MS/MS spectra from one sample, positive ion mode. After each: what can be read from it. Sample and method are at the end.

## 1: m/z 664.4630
Large (>25%): 57.0704 [C4H9+] / 89.0597 [C4H9O2+] / 121.0647 [C8H9O+] / 133.0858 [C6H13O3+]. Medium (5-25%): 87.0437 [C4H7O2+] / 92.9797 / 147.0805 [C10H11O+] / 177.1118 [C8H17O4+] / 233.1893 [C16H25O+] / 244.9336 / 277.2163 [C18H29O2+] / 582.7657.
Call: Likely formula C34H62O11 ([M+NH4]+, ion C34H66NO11+). (p = 0.96). Elutes at 386 s.
Chance of each structure for C34H62O11 [M+NH4]+: 0.48 Oxtoxynol-10, CC(C)(C)CC(C)(C)c1ccc(OCCOCCOCCOCCOCCOCCOCCOCCOCCOCCO)cc1 | 0.10 CCCCCCCCc1ccc(OCCOCCOCCOCCOCCOCCOCCOCCOCCOCCO)cc1 | 0.42 not listed

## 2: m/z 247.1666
Large (>25%): 124.0869 [C6H10N3+]. Medium (5-25%): 95.0854 [C7H11+] / 121.1012 / 135.1167. Small (<5%): 59.9875 / 67.0545 / 81.0698 / 93.0696 / 107.0855 / 109.1012 / 148.0872 / 149.1327 / 163.1480 / 165.1139 / 247.1673 [C12H19N6+ precursor].
Call: Ion formula C12H19N6+; adduct and structure open. (p = 0.98). Elutes at 420 s.

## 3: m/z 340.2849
Large (>25%): 60.0448 [C2H6NO+] / 340.2846 [C20H38NO3+ precursor]. Medium (5-25%): 57.0704 [C4H9+] / 69.0701 [C5H9+] / 81.0702 [C6H9+] / 83.0855 [C6H11+] / 93.0362 / 97.1011 [C7H13+] / 109.1011 [C8H13+] / 111.1172 [C8H15+] / 125.9206 / 142.1587 [C9H20N+] / 263.2359 [C18H31O+] / 280.2641 [C18H34NO+] / 298.2733 [C18H36NO2+] / 309.7646. Small (<5%): 55.0548 [C4H7+] / 148.9043 / 154.1256.
Call: Ion formula C20H38NO3+; adduct and structure open. (p = 1.00). Elutes at 434 s.

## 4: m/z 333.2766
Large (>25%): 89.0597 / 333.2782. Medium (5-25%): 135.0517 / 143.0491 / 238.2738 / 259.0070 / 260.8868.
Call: Ion formula C20H38NaO2+; adduct and structure open. Another ion of the same compound would help confirm this. (p = 0.97). Elutes at 456 s.

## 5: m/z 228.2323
Large (>25%): 228.2320 [C14H30NO+ precursor]. Medium (5-25%): 57.0705 [C4H9+] / 69.0701 [C5H9+] / 70.0653 [C4H8N+] / 83.0858 [C6H11+] / 84.0807 [C5H10N+]. Small (<5%): 55.0546 [C4H7+] / 71.0855 [C5H11+] / 91.9138 / 177.0772.
Call: Ion formula C14H30NO+; adduct and structure open. (p = 1.00). Elutes at 473 s.

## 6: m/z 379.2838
Large (>25%): 319.2631 [C21H35O2+] / 343.2626 [C23H35O2+] / 361.2734 [C23H37O3+] / 379.2844 [C23H39O4+ precursor]. Medium (5-25%): 67.0545 [C5H7+] / 69.0702 [C5H9+] / 81.0699 [C6H9+] / 93.0698 [C7H9+] / 95.0854 [C7H11+] / 107.0856 [C8H11+] / 109.1009 [C8H13+] / 121.1014 [C9H13+] / 131.0857 [C10H11+] / 135.0800 [C9H11O+] / 135.1169 [C10H15+] / 145.1016 [C11H13+] / 163.1480 [C12H19+] / 201.1638 [C15H21+] / 273.1844 / 320.2661 / 325.2531 [C23H33O+] / 344.2686.
Call: Ion formula C23H39O4+; adduct and structure open. (p = 1.00). Elutes at 495 s.

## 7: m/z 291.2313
Large (>25%): 81.0698 [C6H9+] / 95.0855 [C7H11+] / 291.2318 [C19H31O2+ precursor]. Medium (5-25%): 57.0702 [C4H9+] / 67.0545 [C5H7+] / 73.0237 / 79.0544 [C6H7+] / 93.0700 [C7H9+] / 105.0700 [C8H9+] / 107.0857 [C8H11+] / 109.1016 [C8H13+] / 114.0853 / 119.0858 [C9H11+] / 121.1009 [C9H13+] / 128.1131 / 161.1322 [C12H17+] / 171.1172 / 245.2264 [C18H29+] / 263.2375 [C18H31O+] / 273.2204 [C19H29O+]. Small (<5%): 54.0083.
Call: Ion formula C19H31O2+; adduct and structure open. (p = 0.99). Elutes at 496 s.

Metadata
Species: Homo sapiens
Mass spectrometer: Q Exactive
Study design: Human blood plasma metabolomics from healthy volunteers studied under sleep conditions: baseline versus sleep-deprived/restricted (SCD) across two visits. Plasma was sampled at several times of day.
Run details: method: C18 positive mode Q Exactive; time: Visit2; extract: methanol-water (4:1); sampling clock time: 5:20; material: blood plasma; clinical group: sleep deprivation
Dataset: ONR Primary - Human-Plasma
